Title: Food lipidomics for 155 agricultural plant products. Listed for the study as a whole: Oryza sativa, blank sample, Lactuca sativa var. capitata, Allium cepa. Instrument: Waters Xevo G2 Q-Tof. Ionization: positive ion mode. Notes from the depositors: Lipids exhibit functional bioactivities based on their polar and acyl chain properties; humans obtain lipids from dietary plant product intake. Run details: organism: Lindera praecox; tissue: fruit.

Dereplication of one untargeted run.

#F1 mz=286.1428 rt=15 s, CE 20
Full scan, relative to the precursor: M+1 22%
    (107.0483, 100) "C7H7O+ (loss of C10H13NO2)"
    (108.0537, 16)
    (115.0412, 6)
    (115.0541, 12) "C9H7+ (loss of C8H13NO3)"
    (117.0700, 7) "C9H9+ (loss of C8H11NO3)"
    (124.0516, 7)
    (143.0469, 16)
    (150.0469, 7)
    (165.0717, 7)
    (166.0755, 7)
    (175.0741, 11) "C11H11O2+ (loss of C6H9NO)"
    (209.0980, 12) "C15H13O+ (loss of C2H7NO2)"
    (237.1028, 10)
    (269.1169, 7) "C17H17O3+ (loss of NH3)"
-> Ion formula C17H20NO3+; adduct and structure open. Likely class: Isoquinolines and derivatives. (p = 0.99)

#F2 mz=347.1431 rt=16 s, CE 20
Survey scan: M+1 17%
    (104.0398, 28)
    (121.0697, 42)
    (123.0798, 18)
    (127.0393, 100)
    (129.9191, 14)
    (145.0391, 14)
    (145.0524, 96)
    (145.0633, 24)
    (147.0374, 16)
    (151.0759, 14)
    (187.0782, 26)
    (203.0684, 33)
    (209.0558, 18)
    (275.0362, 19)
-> No confident match or formula.

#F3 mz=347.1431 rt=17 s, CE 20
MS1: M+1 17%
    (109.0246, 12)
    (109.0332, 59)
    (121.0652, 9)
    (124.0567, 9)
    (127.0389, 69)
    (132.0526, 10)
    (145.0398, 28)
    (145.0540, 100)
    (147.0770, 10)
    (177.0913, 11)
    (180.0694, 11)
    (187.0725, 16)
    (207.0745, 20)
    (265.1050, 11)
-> No confident match or formula.

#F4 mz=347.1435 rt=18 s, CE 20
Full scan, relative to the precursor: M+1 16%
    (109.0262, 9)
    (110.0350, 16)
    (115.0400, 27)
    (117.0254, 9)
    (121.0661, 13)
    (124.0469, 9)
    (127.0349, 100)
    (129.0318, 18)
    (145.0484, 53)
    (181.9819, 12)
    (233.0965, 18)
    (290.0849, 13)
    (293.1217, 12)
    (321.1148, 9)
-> Unassigned.

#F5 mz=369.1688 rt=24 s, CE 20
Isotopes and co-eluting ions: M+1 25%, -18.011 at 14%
    (136.0517, 23)
    (151.0749, 100) "C9H11O2+"
    (188.0805, 21)
    (231.1016, 22) "C14H15O3+ (loss of C8H10O2)"
    (255.0949, 21)
    (262.0992, 19)
    (267.0997, 19) "C17H15O3+ (loss of C5H10O2)"
    (268.1074, 25)
    (283.0951, 44) "C17H15O4+ (loss of C5H10O)"
    (293.1247, 26)
    (298.1212, 44)
    (311.1314, 22)
    (320.1376, 38)
    (351.1585, 22) "C22H23O4+ (loss of H2O)"
-> Ion formula C22H25O5+; adduct and structure open. (p = 1.00)

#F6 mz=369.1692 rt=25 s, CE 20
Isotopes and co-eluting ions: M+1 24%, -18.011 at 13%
    (151.0751, 100) "C9H11O2+"
    (201.0889, 31) "C13H13O2+ (loss of C9H12O3)"
    (224.0804, 21)
    (225.0901, 25) "C15H13O2+ (loss of C7H12O3)"
    (255.0939, 26)
    (261.0892, 20)
    (275.1048, 23) "C19H15O2+ (loss of C3H10O3)"
    (280.1108, 21)
    (283.0946, 39) "C17H15O4+ (loss of C5H10O)"
    (298.1212, 63)
    (299.1132, 29)
    (299.1342, 26)
    (305.1039, 22)
    (305.1170, 37) "C20H17O3+ (loss of C2H8O2)"
-> Ion formula C22H25O5+; adduct and structure open. Likely class: Furanoid lignans. (p = 0.97)

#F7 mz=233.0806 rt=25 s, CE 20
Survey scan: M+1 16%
    (115.0536, 100) "C9H7+ (loss of C4H6O4)"
    (116.0564, 4)
    (117.0692, 10) "C9H9+ (loss of C4H4O4)"
    (127.0546, 29) "C10H7+ (loss of C3H6O4)"
    (128.0617, 17)
    (129.0713, 10) "C10H9+ (loss of C3H4O4)"
    (135.0428, 5) "C8H7O2+ (loss of C5H6O2)"
    (143.0474, 31)
    (143.0553, 13)
    (145.0583, 5)
    (145.0661, 6) "C10H9O+ (loss of C3H4O3)"
    (173.0609, 24) "C11H9O2+ (loss of C2H4O2)"
    (185.0580, 45) "C12H9O2+ (loss of CH4O2)"
    (186.0541, 4)
-> Ion formula C13H13O4+; adduct and structure open. (p = 0.99).
Possible structures for C13H12O4 [M+H]+ (probability): methyl (2E,4E)-5-(1,3-benzodioxol-5-yl)penta-2,4-dienoate, COC(=O)C=CC=Cc1ccc2c(c1)OCO2 0.06; O=C1CC2Cc3cc4c(cc3CC2O1)OCO4 0.04; 5-(1,3-benzodioxol-5-yl)-3-methylpenta-2,4-dienoic acid, CC(C=Cc1ccc2c(c1)OCO2)=CC(=O)O 0.04; not listed 0.86

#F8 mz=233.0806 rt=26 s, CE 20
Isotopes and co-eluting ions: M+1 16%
    (115.0546, 100) "C9H7+ (loss of C4H6O4)"
    (116.0591, 11)
    (127.0551, 36) "C10H7+ (loss of C3H6O4)"
    (128.0612, 16)
    (129.0679, 8)
    (135.0444, 25) "C8H7O2+ (loss of C5H6O2)"
    (143.0485, 45) "C10H7O+ (loss of C3H6O3)"
    (144.0528, 13)
    (145.0651, 9) "C10H9O+ (loss of C3H4O3)"
    (155.0495, 6) "C11H7O+ (loss of C2H6O3)"
    (173.0600, 41) "C11H9O2+ (loss of C2H4O2)"
    (174.0591, 6)
    (185.0608, 58) "C12H9O2+ (loss of CH4O2)"
    (186.0593, 7)
-> Ion formula C13H13O4+; adduct and structure open. (p = 0.99).
Possible structures for C13H12O4 [M+H]+ (probability): methyl (2E,4E)-5-(1,3-benzodioxol-5-yl)penta-2,4-dienoate, COC(=O)C=CC=Cc1ccc2c(c1)OCO2 0.06; O=C1CC2Cc3cc4c(cc3CC2O1)OCO4 0.04; 5-(1,3-benzodioxol-5-yl)-3-methylpenta-2,4-dienoic acid, CC(C=Cc1ccc2c(c1)OCO2)=CC(=O)O 0.04; not listed 0.86

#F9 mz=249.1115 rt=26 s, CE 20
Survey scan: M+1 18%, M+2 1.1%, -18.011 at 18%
    (131.0483, 24) "C9H7O+ (loss of C5H10O3)"
    (157.0651, 26) "C11H9O+ (loss of C3H8O3)"
    (158.0725, 27)
    (159.0407, 23)
    (159.0507, 24)
    (173.0633, 11)
    (174.0676, 100)
    (175.0729, 16)
    (188.0854, 10)
    (189.0841, 15)
    (189.0925, 58) "C12H13O2+ (loss of C2H4O2)"
    (190.0881, 10)
    (201.0803, 24)
    (201.0966, 31)
-> Ion formula C14H17O4+; adduct and structure open. (p = 1.00)

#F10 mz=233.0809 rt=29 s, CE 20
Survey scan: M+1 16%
    (115.0532, 100) "C9H7+ (loss of C4H6O4)"
    (116.0557, 4)
    (116.0606, 7)
    (117.0679, 9)
    (127.0486, 8)
    (127.0558, 15) "C10H7+ (loss of C3H6O4)"
    (128.0627, 7)
    (129.0675, 7)
    (135.0471, 14)
    (143.0493, 27) "C10H7O+ (loss of C3H6O3)"
    (145.0661, 7) "C10H9O+ (loss of C3H4O3)"
    (173.0609, 34) "C11H9O2+ (loss of C2H4O2)"
    (185.0606, 43) "C12H9O2+ (loss of CH4O2)"
    (186.0675, 9)
-> Ion formula C13H13O4+; adduct and structure open. (p = 0.99).
Possible structures for C13H12O4 [M+H]+ (probability): methyl (2E,4E)-5-(1,3-benzodioxol-5-yl)penta-2,4-dienoate, COC(=O)C=CC=Cc1ccc2c(c1)OCO2 0.06; O=C1CC2Cc3cc4c(cc3CC2O1)OCO4 0.04; 5-(1,3-benzodioxol-5-yl)-3-methylpenta-2,4-dienoic acid, CC(C=Cc1ccc2c(c1)OCO2)=CC(=O)O 0.04; not listed 0.86

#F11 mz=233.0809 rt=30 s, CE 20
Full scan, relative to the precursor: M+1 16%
    (115.0543, 100) "C9H7+ (loss of C4H6O4)"
    (127.0540, 24) "C10H7+ (loss of C3H6O4)"
    (128.0604, 8)
    (129.0691, 10) "C10H9+ (loss of C3H4O4)"
    (135.0444, 16) "C8H7O2+ (loss of C5H6O2)"
    (143.0439, 14)
    (143.0535, 16)
    (144.0547, 7)
    (145.0629, 7)
    (173.0587, 29) "C11H9O2+ (loss of C2H4O2)"
    (173.0677, 15)
    (185.0554, 25)
    (185.0645, 33)
    (186.0603, 6)
-> Ion formula C13H13O4+; adduct and structure open. (p = 0.99).
Possible structures for C13H12O4 [M+H]+ (probability): methyl (2E,4E)-5-(1,3-benzodioxol-5-yl)penta-2,4-dienoate, COC(=O)C=CC=Cc1ccc2c(c1)OCO2 0.06; O=C1CC2Cc3cc4c(cc3CC2O1)OCO4 0.04; 5-(1,3-benzodioxol-5-yl)-3-methylpenta-2,4-dienoic acid, CC(C=Cc1ccc2c(c1)OCO2)=CC(=O)O 0.04; not listed 0.86

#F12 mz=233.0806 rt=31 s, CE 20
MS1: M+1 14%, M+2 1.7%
    (115.0543, 100) "C9H7+ (loss of C4H6O4)"
    (116.0589, 9)
    (117.0734, 8)
    (127.0547, 41) "C10H7+ (loss of C3H6O4)"
    (128.0598, 24)
    (135.0394, 29)
    (143.0493, 51) "C10H7O+ (loss of C3H6O3)"
    (144.0545, 7)
    (145.0656, 11) "C10H9O+ (loss of C3H4O3)"
    (155.0486, 8) "C11H7O+ (loss of C2H6O3)"
    (173.0589, 83) "C11H9O2+ (loss of C2H4O2)"
    (185.0462, 12)
    (185.0601, 49) "C12H9O2+ (loss of CH4O2)"
    (186.0632, 6)
-> Ion formula C13H13O4+; adduct and structure open. (p = 0.99).
Possible structures for C13H12O4 [M+H]+ (probability): methyl (2E,4E)-5-(1,3-benzodioxol-5-yl)penta-2,4-dienoate, COC(=O)C=CC=Cc1ccc2c(c1)OCO2 0.06; O=C1CC2Cc3cc4c(cc3CC2O1)OCO4 0.04; 5-(1,3-benzodioxol-5-yl)-3-methylpenta-2,4-dienoic acid, CC(C=Cc1ccc2c(c1)OCO2)=CC(=O)O 0.04; not listed 0.86

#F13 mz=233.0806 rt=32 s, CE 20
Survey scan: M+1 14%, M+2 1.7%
    (115.0535, 100) "C9H7+ (loss of C4H6O4)"
    (115.0609, 25)
    (116.0614, 15)
    (117.0702, 15) "C9H9+ (loss of C4H4O4)"
    (127.0546, 40) "C10H7+ (loss of C3H6O4)"
    (127.0617, 13)
    (128.0606, 18)
    (129.0662, 10)
    (135.0420, 18)
    (143.0489, 58) "C10H7O+ (loss of C3H6O3)"
    (144.0525, 11)
    (145.0632, 22) "C10H9O+ (loss of C3H4O3)"
    (173.0583, 62) "C11H9O2+ (loss of C2H4O2)"
    (185.0591, 59) "C12H9O2+ (loss of CH4O2)"
-> Ion formula C13H13O4+; adduct and structure open. (p = 0.99).
Possible structures for C13H12O4 [M+H]+ (probability): methyl (2E,4E)-5-(1,3-benzodioxol-5-yl)penta-2,4-dienoate, COC(=O)C=CC=Cc1ccc2c(c1)OCO2 0.06; O=C1CC2Cc3cc4c(cc3CC2O1)OCO4 0.04; 5-(1,3-benzodioxol-5-yl)-3-methylpenta-2,4-dienoic acid, CC(C=Cc1ccc2c(c1)OCO2)=CC(=O)O 0.04; not listed 0.86

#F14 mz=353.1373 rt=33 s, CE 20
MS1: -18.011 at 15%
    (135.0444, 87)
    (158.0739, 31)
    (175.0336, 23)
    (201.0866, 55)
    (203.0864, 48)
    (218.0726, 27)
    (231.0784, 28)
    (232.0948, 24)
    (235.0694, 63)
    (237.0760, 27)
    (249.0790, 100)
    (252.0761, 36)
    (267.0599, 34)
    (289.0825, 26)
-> Unassigned.

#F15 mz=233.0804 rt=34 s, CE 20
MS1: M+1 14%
    (115.0492, 43)
    (115.0553, 100) "C9H7+ (loss of C4H6O4)"
    (117.0700, 26) "C9H9+ (loss of C4H4O4)"
    (127.0464, 9)
    (127.0564, 13)
    (128.0621, 11)
    (129.0710, 16) "C10H9+ (loss of C3H4O4)"
    (135.0417, 14)
    (143.0492, 85) "C10H7O+ (loss of C3H6O3)"
    (145.0638, 32) "C10H9O+ (loss of C3H4O3)"
    (173.0543, 31)
    (173.0640, 25)
    (185.0557, 68)
    (185.0648, 16)
-> Ion formula C13H13O4+; adduct and structure open. (p = 0.92)

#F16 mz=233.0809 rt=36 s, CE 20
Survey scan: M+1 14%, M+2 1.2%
    (115.0533, 100) "C9H7+ (loss of C4H6O4)"
    (117.0716, 11) "C9H9+ (loss of C4H4O4)"
    (127.0550, 18) "C10H7+ (loss of C3H6O4)"
    (128.0600, 5)
    (129.0726, 5)
    (143.0508, 49) "C10H7O+ (loss of C3H6O3)"
    (145.0708, 9)
    (155.0498, 17) "C11H7O+ (loss of C2H6O3)"
    (173.0390, 4)
    (173.0647, 16)
    (185.0488, 15)
    (185.0623, 34)
    (186.0650, 7)
-> Ion formula C13H13O4+; adduct and structure open. (p = 0.99).
Possible structures for C13H12O4 [M+H]+ (probability): methyl (2E,4E)-5-(1,3-benzodioxol-5-yl)penta-2,4-dienoate, COC(=O)C=CC=Cc1ccc2c(c1)OCO2 0.06; O=C1CC2Cc3cc4c(cc3CC2O1)OCO4 0.04; 5-(1,3-benzodioxol-5-yl)-3-methylpenta-2,4-dienoic acid, CC(C=Cc1ccc2c(c1)OCO2)=CC(=O)O 0.04; not listed 0.86

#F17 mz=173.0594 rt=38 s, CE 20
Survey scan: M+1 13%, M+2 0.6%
    (105.0699, 9)
    (115.0549, 100) "C9H7+ (loss of C2H2O2)"
    (116.0635, 4)
    (117.0658, 8)
    (119.0431, 8)
    (133.1111, 5)
    (143.0424, 5)
    (143.0501, 5) "C10H7O+ (loss of CH2O)"
-> Tentative composition C11H9O2+. (p = 0.89)

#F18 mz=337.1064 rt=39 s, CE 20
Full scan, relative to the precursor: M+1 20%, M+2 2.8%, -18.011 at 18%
    (135.0434, 51) "C8H7O2+"
    (173.0606, 25) "C11H9O2+ (loss of C9H8O3)"
    (185.0562, 56)
    (202.0778, 32)
    (203.0841, 62) "C16H11+ (loss of C4H6O5)"
    (209.0543, 38)
    (213.1679, 15)
    (219.0861, 19)
    (231.0618, 22)
    (231.0816, 100) "C17H11O+ (loss of C3H6O4)"
    (237.0556, 12) "C15H9O3+ (loss of C5H8O2)"
    (261.0917, 36) "C18H13O2+ (loss of C2H4O3)"
    (289.0899, 14)
    (290.1079, 12)
-> Ion formula C20H17O5+; adduct and structure open. (p = 0.99).
Possible structures for C20H18O6 [M+H-H2O]+ (probability): Sesamin, c1cc2c(cc1C1OCC3C(c4ccc5c(c4)OCO5)OCC13)OCO2 0.26; c1cc2c(c(C3OCC4C(c5ccc6c(c5)OCO6)OCC34)c1)OCO2 0.06; not listed 0.68

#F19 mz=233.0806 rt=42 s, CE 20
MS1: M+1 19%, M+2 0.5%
    (115.0543, 100) "C9H7+ (loss of C4H6O4)"
    (116.0564, 5)
    (127.0527, 9) "C10H7+ (loss of C3H6O4)"
    (128.0683, 10)
    (143.0482, 34) "C10H7O+ (loss of C3H6O3)"
    (145.0634, 11) "C10H9O+ (loss of C3H4O3)"
    (155.0459, 4)
    (173.0591, 44) "C11H9O2+ (loss of C2H4O2)"
    (174.0726, 5)
    (185.0595, 48) "C12H9O2+ (loss of CH4O2)"
    (186.0566, 8)
    (186.0676, 5)
-> Ion formula C13H13O4+; adduct and structure open. (p = 0.99).
Possible structures for C13H12O4 [M+H]+ (probability): methyl (2E,4E)-5-(1,3-benzodioxol-5-yl)penta-2,4-dienoate, COC(=O)C=CC=Cc1ccc2c(c1)OCO2 0.06; O=C1CC2Cc3cc4c(cc3CC2O1)OCO4 0.04; 5-(1,3-benzodioxol-5-yl)-3-methylpenta-2,4-dienoic acid, CC(C=Cc1ccc2c(c1)OCO2)=CC(=O)O 0.04; not listed 0.86

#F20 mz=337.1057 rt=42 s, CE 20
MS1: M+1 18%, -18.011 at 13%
    (135.0424, 100) "C8H7O2+"
    (173.0511, 13)
    (175.0909, 16)
    (181.0683, 17)
    (185.0591, 27) "C12H9O2+ (loss of C8H8O3)"
    (191.0862, 12) "C15H11+ (loss of C5H6O5)"
    (202.0788, 20)
    (203.0863, 29) "C16H11+ (loss of C4H6O5)"
    (219.0803, 20) "C16H11O+ (loss of C4H6O4)"
    (231.0754, 71)
    (237.0563, 23) "C15H9O3+ (loss of C5H8O2)"
    (261.0829, 16)
    (280.0865, 17)
    (289.0900, 18)
-> Ion formula C20H17O5+; adduct and structure open. (p = 0.97)

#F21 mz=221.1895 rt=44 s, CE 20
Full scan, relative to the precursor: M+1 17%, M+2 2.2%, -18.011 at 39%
    (107.0880, 12)
    (109.1015, 100) "C8H13+ (loss of C7H12O)"
    (110.1003, 7)
    (110.1074, 7)
    (111.1175, 21) "C8H15+ (loss of C7H10O)"
    (119.0850, 13) "C9H11+ (loss of C6H14O)"
    (119.0917, 10)
    (121.0749, 36)
    (123.1007, 7)
    (123.1100, 8)
    (123.1171, 17) "C9H15+ (loss of C6H10O)"
    (133.0928, 20)
    (147.1159, 7) "C11H15+ (loss of C4H10O)"
    (203.1790, 13) "C15H23+ (loss of H2O)"
-> Ion formula C15H25O+; adduct and structure open. (p = 0.99).
Possible structures for C15H24O [M+H]+ (probability): b-Caryophyllene oxide, C=C1CCC2OC2(C)CCC2C1CC2(C)C 0.07; Nootkatol, C=C(C)C1CCC2=CC(O)CC(C)C2(C)C1 0.05; not listed 0.88

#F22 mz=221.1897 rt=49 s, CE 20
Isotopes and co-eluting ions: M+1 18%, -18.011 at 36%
    (105.0755, 8)
    (107.0877, 11)
    (109.1005, 100) "C8H13+ (loss of C7H12O)"
    (111.1126, 5)
    (111.1190, 8)
    (112.1189, 22)
    (121.1053, 7)
    (123.1200, 11)
    (137.0722, 15)
    (147.1155, 18) "C11H15+ (loss of C4H10O)"
    (179.1408, 4)
    (193.2040, 6)
    (203.1799, 7) "C15H23+ (loss of H2O)"
    (221.1900, 17) "precursor"
-> Ion formula C15H25O+; adduct and structure open. (p = 0.98)

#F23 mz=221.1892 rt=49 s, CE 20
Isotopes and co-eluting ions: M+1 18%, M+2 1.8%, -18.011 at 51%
    (106.0719, 11)
    (109.1028, 100) "C8H13+ (loss of C7H12O)"
    (111.0862, 14)
    (111.1225, 13)
    (119.0819, 14)
    (123.1166, 12) "C9H15+ (loss of C6H10O)"
    (133.0998, 22) "C10H13+ (loss of C5H12O)"
    (133.1078, 18)
    (135.1124, 20)
    (135.1184, 18) "C10H15+ (loss of C5H10O)"
    (137.1382, 24)
    (147.1168, 29) "C11H15+ (loss of C4H10O)"
    (195.2074, 10)
    (203.1916, 13)
-> Ion formula C15H25O+; adduct and structure open. (p = 0.97).
Possible structures for C15H24O [M+H]+ (probability): Apritone, CC(C)=CCCC(C)=CCC1CCCC1=O 0.22; CC1(C)C2CCC3(C2)C1C(=O)CCC3(C)C 0.04; not listed 0.74

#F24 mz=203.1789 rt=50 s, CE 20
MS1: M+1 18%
    (103.0512, 11)
    (105.0690, 100) "C8H9+ (loss of C7H14)"
    (107.0853, 8) "C8H11+ (loss of C7H12)"
    (109.1024, 15) "C8H13+ (loss of C7H10)"
    (117.0642, 8)
    (117.0722, 12)
    (119.0841, 79) "C9H11+ (loss of C6H12)"
    (121.1027, 26) "C9H13+ (loss of C6H10)"
    (133.0977, 35)
    (133.1084, 8)
    (134.0992, 9)
    (145.0973, 16)
    (145.1050, 43)
    (147.1156, 30) "C11H15+ (loss of C4H8)"
-> Ion formula C15H23+; adduct and structure open. This ion alone may not settle the call. (p = 0.97)

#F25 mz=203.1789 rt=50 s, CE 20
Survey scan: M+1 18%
    (105.0698, 100) "C8H9+ (loss of C7H14)"
    (107.0852, 26) "C8H11+ (loss of C7H12)"
    (109.1003, 25) "C8H13+ (loss of C7H10)"
    (119.0869, 65) "C9H11+ (loss of C6H12)"
    (121.0924, 11)
    (121.0998, 22) "C9H13+ (loss of C6H10)"
    (131.0845, 29) "C10H11+ (loss of C5H12)"
    (133.0996, 40) "C10H13+ (loss of C5H10)"
    (133.1105, 10)
    (145.1021, 26) "C11H13+ (loss of C4H10)"
    (146.1001, 8)
    (147.1168, 56) "C11H15+ (loss of C4H8)"
    (160.1257, 10)
    (161.1316, 27) "C12H17+ (loss of C3H6)"
-> Ion formula C15H23+; adduct and structure open. (p = 1.00)

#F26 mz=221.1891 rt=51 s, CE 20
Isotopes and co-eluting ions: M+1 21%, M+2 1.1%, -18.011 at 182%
    (105.0714, 41) "C8H9+ (loss of C7H16O)"
    (106.0714, 11)
    (107.0853, 100) "C8H11+ (loss of C7H14O)"
    (109.0959, 24)
    (109.1047, 13)
    (119.0763, 16)
    (119.0859, 55) "C9H11+ (loss of C6H14O)"
    (133.1018, 27) "C10H13+ (loss of C5H12O)"
    (135.1153, 58) "C10H15+ (loss of C5H10O)"
    (137.1290, 14)
    (147.1131, 32)
    (161.1350, 25)
    (165.1211, 11)
    (203.1378, 13)
-> Ion formula C15H25O+; adduct and structure open. This ion alone may not settle the call. (p = 0.98)

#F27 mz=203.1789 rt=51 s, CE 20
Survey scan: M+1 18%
    (105.0687, 100) "C8H9+ (loss of C7H14)"
    (107.0850, 12) "C8H11+ (loss of C7H12)"
    (109.1013, 18) "C8H13+ (loss of C7H10)"
    (115.0557, 20)
    (117.0694, 23) "C9H9+ (loss of C6H14)"
    (119.0846, 63) "C9H11+ (loss of C6H12)"
    (120.0887, 18)
    (131.0862, 18) "C10H11+ (loss of C5H12)"
    (133.1012, 62) "C10H13+ (loss of C5H10)"
    (145.0995, 40)
    (147.1156, 46) "C11H15+ (loss of C4H8)"
    (160.1246, 15)
    (161.1274, 23)
    (203.1809, 11) "precursor"
-> Ion formula C15H23+; adduct and structure open. (p = 1.00)

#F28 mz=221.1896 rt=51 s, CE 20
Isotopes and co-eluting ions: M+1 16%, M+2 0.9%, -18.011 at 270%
    (105.0705, 49) "C8H9+ (loss of C7H16O)"
    (106.0755, 24)
    (107.0841, 100) "C8H11+ (loss of C7H14O)"
    (109.0958, 44)
    (119.0856, 93) "C9H11+ (loss of C6H14O)"
    (121.1045, 37)
    (123.1204, 17)
    (133.0964, 30)
    (133.1053, 31)
    (135.1087, 22)
    (135.1182, 76) "C10H15+ (loss of C5H10O)"
    (147.1122, 39)
    (175.1484, 19) "C13H19+ (loss of C2H6O)"
    (221.1885, 17) "precursor"
-> Ion formula C15H25O+; adduct and structure open. (p = 0.99)

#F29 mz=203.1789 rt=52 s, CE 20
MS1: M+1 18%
    (105.0694, 100) "C8H9+ (loss of C7H14)"
    (106.0713, 11)
    (107.0847, 32) "C8H11+ (loss of C7H12)"
    (109.0996, 24) "C8H13+ (loss of C7H10)"
    (119.0846, 73) "C9H11+ (loss of C6H12)"
    (131.0840, 11) "C10H11+ (loss of C5H12)"
    (133.1010, 77) "C10H13+ (loss of C5H10)"
    (145.0983, 72)
    (147.1159, 36) "C11H15+ (loss of C4H8)"
    (148.1179, 11)
    (159.1198, 12)
    (160.1210, 15)
    (161.1334, 17) "C12H17+ (loss of C3H6)"
    (203.1803, 16) "precursor"
-> Ion formula C15H23+; adduct and structure open. (p = 1.00)

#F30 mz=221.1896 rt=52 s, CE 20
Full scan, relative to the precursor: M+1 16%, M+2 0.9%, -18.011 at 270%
    (105.0669, 48)
    (106.0770, 14)
    (107.0850, 76) "C8H11+ (loss of C7H14O)"
    (117.0772, 13)
    (119.0838, 81) "C9H11+ (loss of C6H14O)"
    (121.1022, 19) "C9H13+ (loss of C6H12O)"
    (123.1185, 20) "C9H15+ (loss of C6H10O)"
    (133.1066, 17)
    (135.1173, 100) "C10H15+ (loss of C5H10O)"
    (137.1013, 30)
    (147.1033, 17)
    (147.1165, 34) "C11H15+ (loss of C4H10O)"
    (161.1280, 13)
    (165.1275, 13) "C11H17O+ (loss of C4H8)"
-> Ion formula C15H25O+; adduct and structure open. (p = 1.00)

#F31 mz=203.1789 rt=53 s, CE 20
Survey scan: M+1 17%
    (105.0631, 27)
    (105.0692, 100) "C8H9+ (loss of C7H14)"
    (107.0834, 20)
    (109.1013, 19) "C8H13+ (loss of C7H10)"
    (117.0696, 15) "C9H9+ (loss of C6H14)"
    (119.0852, 72) "C9H11+ (loss of C6H12)"
    (131.0856, 19) "C10H11+ (loss of C5H12)"
    (133.1006, 42) "C10H13+ (loss of C5H10)"
    (145.1017, 40) "C11H13+ (loss of C4H10)"
    (146.1067, 10)
    (147.1155, 51) "C11H15+ (loss of C4H8)"
    (160.1169, 9)
    (160.1264, 10)
    (203.1781, 27) "precursor"
-> Ion formula C15H23+; adduct and structure open. (p = 1.00)

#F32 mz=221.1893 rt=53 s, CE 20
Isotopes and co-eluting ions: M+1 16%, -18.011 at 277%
    (105.0707, 42) "C8H9+ (loss of C7H16O)"
    (107.0847, 88) "C8H11+ (loss of C7H14O)"
    (109.1021, 47) "C8H13+ (loss of C7H12O)"
    (117.0710, 8) "C9H9+ (loss of C6H16O)"
    (118.0754, 11)
    (119.0849, 66) "C9H11+ (loss of C6H14O)"
    (120.0951, 11)
    (121.1026, 17) "C9H13+ (loss of C6H12O)"
    (123.1142, 10)
    (133.0986, 27)
    (133.1041, 15)
    (135.1161, 100) "C10H15+ (loss of C5H10O)"
    (137.1329, 13) "C10H17+ (loss of C5H8O)"
    (147.1191, 20)
-> Ion formula C15H25O+; adduct and structure open. This ion alone may not settle the call. (p = 0.98)

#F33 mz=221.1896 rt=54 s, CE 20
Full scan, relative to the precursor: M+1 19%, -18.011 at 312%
    (105.0698, 43) "C8H9+ (loss of C7H16O)"
    (105.0757, 15)
    (107.0817, 43)
    (107.0889, 49)
    (109.1019, 27) "C8H13+ (loss of C7H12O)"
    (119.0850, 85) "C9H11+ (loss of C6H14O)"
    (133.1008, 21) "C10H13+ (loss of C5H12O)"
    (135.1161, 100) "C10H15+ (loss of C5H10O)"
    (136.1177, 23)
    (137.1313, 11) "C10H17+ (loss of C5H8O)"
    (147.1166, 48) "C11H15+ (loss of C4H10O)"
    (161.1305, 17)
    (177.1656, 16) "C13H21+ (loss of C2H4O)"
    (203.1800, 18) "C15H23+ (loss of H2O)"
-> Ion formula C15H25O+; adduct and structure open. (p = 1.00)
